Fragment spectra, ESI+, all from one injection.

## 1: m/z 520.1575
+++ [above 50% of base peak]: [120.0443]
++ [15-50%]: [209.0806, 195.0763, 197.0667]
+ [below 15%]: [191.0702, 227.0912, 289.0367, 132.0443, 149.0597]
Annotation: Not annotated. Retention 0.7 min.

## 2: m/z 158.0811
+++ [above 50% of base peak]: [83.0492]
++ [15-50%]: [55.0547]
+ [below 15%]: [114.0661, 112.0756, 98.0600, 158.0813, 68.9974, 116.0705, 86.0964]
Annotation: Ion formula C7H12NO3+; adduct and structure open. Retention 0.7 min.

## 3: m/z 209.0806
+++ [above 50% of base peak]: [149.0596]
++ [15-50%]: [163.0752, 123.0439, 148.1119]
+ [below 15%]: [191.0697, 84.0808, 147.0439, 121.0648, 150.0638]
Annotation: Ion formula C11H13O4+; adduct and structure open. Possibly an in-source product of scan 1. Retention 0.7 min.

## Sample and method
Sample origin: Homo sapiens
MS platform: Q Exactive
Material: urine
Method: C18 RP-UHPLC, positive mode, Q Exactive
Clinical group: no diabetes, overweight
Data set: IIN - Seed Urine Data
